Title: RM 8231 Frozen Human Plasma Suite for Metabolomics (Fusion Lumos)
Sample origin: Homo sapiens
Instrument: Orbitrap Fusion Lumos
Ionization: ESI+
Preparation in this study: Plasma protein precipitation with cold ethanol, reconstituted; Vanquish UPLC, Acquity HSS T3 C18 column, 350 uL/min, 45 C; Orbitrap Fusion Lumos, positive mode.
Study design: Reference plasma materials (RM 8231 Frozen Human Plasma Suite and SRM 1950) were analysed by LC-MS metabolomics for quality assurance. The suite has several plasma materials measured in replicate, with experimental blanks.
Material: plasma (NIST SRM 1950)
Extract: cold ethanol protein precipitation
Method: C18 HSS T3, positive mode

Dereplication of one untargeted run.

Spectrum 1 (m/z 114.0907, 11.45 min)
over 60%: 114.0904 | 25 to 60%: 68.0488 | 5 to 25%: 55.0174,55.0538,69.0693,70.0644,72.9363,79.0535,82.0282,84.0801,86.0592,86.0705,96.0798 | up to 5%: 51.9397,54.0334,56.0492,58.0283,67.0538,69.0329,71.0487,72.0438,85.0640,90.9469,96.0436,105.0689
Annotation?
Ion formula C6H12NO+; adduct and structure open.
Fragment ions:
54.0334 C3H4N+
55.0174 C3H3O+
55.0538 C4H7+
56.0492 C3H6N+
58.0283 C2H4NO+
67.0538 C5H7+
68.0488 C4H6N+
69.0329 C4H5O+
69.0693 C5H9+
70.0644 C4H8N+
71.0487 C4H7O+
72.0438 C3H6NO+
79.0535 C6H7+
84.0801 C5H10N+
85.0640 C5H9O+
86.0592 C4H8NO+
96.0798 C6H10N+
114.0904 precursor

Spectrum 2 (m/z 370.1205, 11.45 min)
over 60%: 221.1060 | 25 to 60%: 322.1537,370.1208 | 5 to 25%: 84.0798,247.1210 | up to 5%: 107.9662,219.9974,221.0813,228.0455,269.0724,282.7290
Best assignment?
C19H20N3O3S+; most likely C19H19N3O3S as [M+H]+. No structure assigned.
Fragment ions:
84.0798 C5H10N+
221.1060 C15H13N2+
247.1210 C17H15N2+
269.0724 C15H13N2OS+
370.1208 precursor
Possible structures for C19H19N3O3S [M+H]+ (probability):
O=C(O)CN1CCN(C2=Nc3ccccc3S(=O)c3ccccc32)CC1 (in silico) (22%)
other (78%)

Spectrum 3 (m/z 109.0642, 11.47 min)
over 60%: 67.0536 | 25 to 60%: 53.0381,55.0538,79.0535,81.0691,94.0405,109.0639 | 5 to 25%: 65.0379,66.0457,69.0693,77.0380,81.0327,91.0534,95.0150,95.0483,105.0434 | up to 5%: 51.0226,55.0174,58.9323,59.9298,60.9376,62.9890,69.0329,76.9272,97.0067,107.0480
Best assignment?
Ion formula C7H9O+; adduct and structure open.
Fragment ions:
53.0381 C4H5+
55.0174 C3H3O+
55.0538 C4H7+
65.0379 C5H5+
67.0536 C5H7+
77.0380 C6H5+
79.0535 C6H7+
81.0327 C5H5O+
81.0691 C6H9+
91.0534 C7H7+
94.0405 C6H6O+•
95.0483 C6H7O+
109.0639 precursor

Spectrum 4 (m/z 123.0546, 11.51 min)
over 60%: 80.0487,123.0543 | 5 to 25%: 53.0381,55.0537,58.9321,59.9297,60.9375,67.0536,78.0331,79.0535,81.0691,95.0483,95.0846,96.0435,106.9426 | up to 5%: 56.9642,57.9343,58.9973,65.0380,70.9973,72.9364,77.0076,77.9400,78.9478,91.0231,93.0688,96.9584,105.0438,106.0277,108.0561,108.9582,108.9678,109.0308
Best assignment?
C6H6N2O, seen as [M+H]+; assigned to Nicotinamide, NC(=O)c1cccnc1.
Fragment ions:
53.0381 C4H5+
55.0537 C4H7+
67.0536 C5H7+
78.0331 C5H4N+
80.0487 C5H6N+
96.0435 C5H6NO+
123.0543 precursor
Possible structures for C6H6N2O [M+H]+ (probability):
Nicotinamide, NC(=O)c1cccnc1 (95%)
other (5%)

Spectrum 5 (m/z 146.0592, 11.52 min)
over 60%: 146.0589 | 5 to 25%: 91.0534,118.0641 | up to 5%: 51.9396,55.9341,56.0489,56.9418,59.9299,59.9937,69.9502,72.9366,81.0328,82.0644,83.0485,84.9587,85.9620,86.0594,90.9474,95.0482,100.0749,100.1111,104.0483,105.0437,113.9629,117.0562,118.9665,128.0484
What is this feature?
Ion formula C9H8NO+; adduct and structure open.
Fragment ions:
81.0328 C5H5O+
91.0534 C7H7+
104.0483 C7H6N+
117.0562 C8H7N+•
118.0641 C8H8N+
128.0484 C9H6N+
146.0589 precursor

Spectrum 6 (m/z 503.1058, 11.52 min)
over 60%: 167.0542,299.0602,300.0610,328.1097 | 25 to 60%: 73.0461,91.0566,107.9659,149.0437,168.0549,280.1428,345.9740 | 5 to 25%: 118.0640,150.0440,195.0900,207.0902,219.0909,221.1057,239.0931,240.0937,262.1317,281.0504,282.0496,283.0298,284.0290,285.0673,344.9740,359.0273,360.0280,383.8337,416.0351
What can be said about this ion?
No confident match or formula.

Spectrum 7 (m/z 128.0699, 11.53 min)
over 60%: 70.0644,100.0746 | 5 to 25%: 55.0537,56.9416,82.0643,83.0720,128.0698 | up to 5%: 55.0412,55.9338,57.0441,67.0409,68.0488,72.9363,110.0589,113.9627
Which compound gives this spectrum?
Ion formula C6H10NO2+; adduct and structure open.
Fragment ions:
55.0537 C4H7+
70.0644 C4H8N+
82.0643 C5H8N+
100.0746 C5H10NO+
128.0698 precursor

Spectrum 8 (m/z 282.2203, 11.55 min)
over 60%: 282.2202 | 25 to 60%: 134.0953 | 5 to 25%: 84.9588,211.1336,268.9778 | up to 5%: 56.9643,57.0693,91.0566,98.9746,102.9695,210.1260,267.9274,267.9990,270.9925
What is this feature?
Ion formula C20H28N+; adduct and structure open.
Fragment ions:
57.0693 C4H9+
134.0953 C9H12N+
210.1260 C15H16N+
211.1336 C15H17N+•
282.2202 precursor
Possible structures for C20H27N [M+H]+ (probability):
N-phenyl-4-(2,4,4-trimethylpentan-2-yl)aniline, CC(C)(C)CC(C)(C)c1ccc(Nc2ccccc2)cc1 (15%)
DBDPA, CC(C)(C)c1ccc(Nc2ccc(C(C)(C)C)cc2)cc1 (4%)
other (81%)

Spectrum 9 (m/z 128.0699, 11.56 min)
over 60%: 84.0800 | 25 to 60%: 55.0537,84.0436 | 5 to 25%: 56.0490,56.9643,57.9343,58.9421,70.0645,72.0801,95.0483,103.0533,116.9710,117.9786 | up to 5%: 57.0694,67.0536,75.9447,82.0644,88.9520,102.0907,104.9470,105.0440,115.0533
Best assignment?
Ion formula C6H10NO2+; adduct and structure open.
Fragment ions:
55.0537 C4H7+
56.0490 C3H6N+
57.0694 C4H9+
67.0536 C5H7+
70.0645 C4H8N+
72.0801 C4H10N+
82.0644 C5H8N+
84.0436 C4H6NO+
84.0800 C5H10N+

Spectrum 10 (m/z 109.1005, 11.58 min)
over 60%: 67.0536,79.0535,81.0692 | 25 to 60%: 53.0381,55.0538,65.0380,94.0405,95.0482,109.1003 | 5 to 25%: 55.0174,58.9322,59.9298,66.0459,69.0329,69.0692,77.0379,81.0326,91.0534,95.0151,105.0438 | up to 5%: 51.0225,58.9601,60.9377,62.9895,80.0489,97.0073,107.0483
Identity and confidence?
Ion formula C8H13+; adduct and structure open. May be an in-source fragment.
Fragment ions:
51.0225 C4H3+
53.0381 C4H5+
55.0538 C4H7+
65.0380 C5H5+
67.0536 C5H7+
69.0692 C5H9+
79.0535 C6H7+
81.0692 C6H9+
109.1003 precursor

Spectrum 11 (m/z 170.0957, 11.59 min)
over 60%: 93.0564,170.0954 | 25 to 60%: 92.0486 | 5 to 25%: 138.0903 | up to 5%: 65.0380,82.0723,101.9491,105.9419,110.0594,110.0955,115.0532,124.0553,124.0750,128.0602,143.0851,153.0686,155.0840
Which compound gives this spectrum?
Ion formula C12H12N+; adduct and structure open.
Fragment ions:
65.0380 C5H5+
92.0486 C6H6N+
93.0564 C6H7N+•
143.0851 C11H11+
153.0686 C12H9+
170.0954 precursor

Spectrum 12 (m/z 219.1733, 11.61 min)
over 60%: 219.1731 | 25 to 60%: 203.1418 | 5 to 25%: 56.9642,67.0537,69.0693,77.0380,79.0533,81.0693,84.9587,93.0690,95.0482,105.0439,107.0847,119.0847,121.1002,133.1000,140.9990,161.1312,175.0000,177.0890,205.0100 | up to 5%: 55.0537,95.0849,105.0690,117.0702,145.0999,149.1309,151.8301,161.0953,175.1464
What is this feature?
Ion formula C15H23O+; adduct and structure open.
Fragment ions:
55.0537 C4H7+
67.0537 C5H7+
69.0693 C5H9+
77.0380 C6H5+
79.0533 C6H7+
81.0693 C6H9+
93.0690 C7H9+
95.0482 C6H7O+
95.0849 C7H11+
105.0690 C8H9+
107.0847 C8H11+
119.0847 C9H11+
121.1002 C9H13+
133.1000 C10H13+
145.0999 C11H13+
149.1309 C11H17+
161.0953 C11H13O+
161.1312 C12H17+
175.1464 C13H19+
203.1418 C14H19O+
219.1731 precursor
Possible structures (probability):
3,5-Di-tert-butyl-4-hydroxybenzyl alcohol, CC(C)(C)c1cc(CO)cc(C(C)(C)C)c1O as [M+H-H2O]+ (19%)
Muurolladie-3-One, CC1=CC2C(CC1=O)C(C)=CCC2C(C)C as [M+H]+ (4%)
other (77%)

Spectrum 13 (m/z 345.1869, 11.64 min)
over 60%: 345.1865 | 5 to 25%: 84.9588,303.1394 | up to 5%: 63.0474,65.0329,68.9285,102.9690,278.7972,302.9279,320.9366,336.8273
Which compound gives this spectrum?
No confident match or formula.

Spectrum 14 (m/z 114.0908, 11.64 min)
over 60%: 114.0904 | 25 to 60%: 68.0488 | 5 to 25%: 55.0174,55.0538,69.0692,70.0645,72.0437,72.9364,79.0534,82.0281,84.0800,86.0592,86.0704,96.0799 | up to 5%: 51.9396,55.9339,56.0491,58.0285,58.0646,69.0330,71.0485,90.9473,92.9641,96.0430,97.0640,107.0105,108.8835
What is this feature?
Ion formula C6H12NO+; adduct and structure open.
Fragment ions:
55.0174 C3H3O+
55.0538 C4H7+
56.0491 C3H6N+
58.0285 C2H4NO+
58.0646 C3H8N+
68.0488 C4H6N+
69.0330 C4H5O+
69.0692 C5H9+
70.0645 C4H8N+
71.0485 C4H7O+
72.0437 C3H6NO+
79.0534 C6H7+
84.0800 C5H10N+
86.0592 C4H8NO+
96.0799 C6H10N+
97.0640 C6H9O+
114.0904 precursor

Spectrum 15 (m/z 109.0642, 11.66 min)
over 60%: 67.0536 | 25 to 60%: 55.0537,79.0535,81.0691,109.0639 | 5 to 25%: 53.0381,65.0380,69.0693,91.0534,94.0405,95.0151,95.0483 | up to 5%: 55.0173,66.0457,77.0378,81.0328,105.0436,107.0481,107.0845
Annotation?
Ion formula C7H9O+; adduct and structure open.
Fragment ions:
53.0381 C4H5+
55.0537 C4H7+
65.0380 C5H5+
67.0536 C5H7+
77.0378 C6H5+
79.0535 C6H7+
81.0328 C5H5O+
81.0691 C6H9+
91.0534 C7H7+
94.0405 C6H6O+•
95.0483 C6H7O+
109.0639 precursor

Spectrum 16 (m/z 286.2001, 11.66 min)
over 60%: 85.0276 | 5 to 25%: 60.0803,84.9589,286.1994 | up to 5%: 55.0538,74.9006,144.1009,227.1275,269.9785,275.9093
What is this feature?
Level 3: CAR 8:1 | C15H27NO4 | [M+H]+.
Fragment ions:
60.0803 C3H10N+
85.0276 C4H5O2+
144.1009 C7H14NO2+
286.1994 precursor

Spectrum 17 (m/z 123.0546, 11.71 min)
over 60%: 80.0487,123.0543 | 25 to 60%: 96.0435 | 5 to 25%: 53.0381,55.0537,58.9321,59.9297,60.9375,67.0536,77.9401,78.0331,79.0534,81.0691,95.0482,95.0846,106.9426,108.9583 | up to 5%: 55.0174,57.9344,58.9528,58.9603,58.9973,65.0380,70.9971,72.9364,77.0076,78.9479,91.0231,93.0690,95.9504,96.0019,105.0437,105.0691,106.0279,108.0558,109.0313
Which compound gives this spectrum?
C6H6N2O, seen as [M+H]+; assigned to Nicotinamide, NC(=O)c1cccnc1.
Fragment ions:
53.0381 C4H5+
55.0537 C4H7+
67.0536 C5H7+
78.0331 C5H4N+
80.0487 C5H6N+
96.0435 C5H6NO+
123.0543 precursor
Possible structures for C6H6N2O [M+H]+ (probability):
Nicotinamide, NC(=O)c1cccnc1 (95%)
other (5%)

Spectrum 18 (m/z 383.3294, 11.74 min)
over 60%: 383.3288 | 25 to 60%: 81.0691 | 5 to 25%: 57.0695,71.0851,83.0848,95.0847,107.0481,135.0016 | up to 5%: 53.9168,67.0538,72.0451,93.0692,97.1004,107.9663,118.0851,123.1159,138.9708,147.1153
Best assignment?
Best ion formula, uncertain: C27H43O+.
Fragment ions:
57.0695 C4H9+
67.0538 C5H7+
71.0851 C5H11+
81.0691 C6H9+
83.0848 C6H11+
93.0692 C7H9+
95.0847 C7H11+
97.1004 C7H13+
107.0481 C7H7O+
123.1159 C9H15+
147.1153 C11H15+
383.3288 precursor
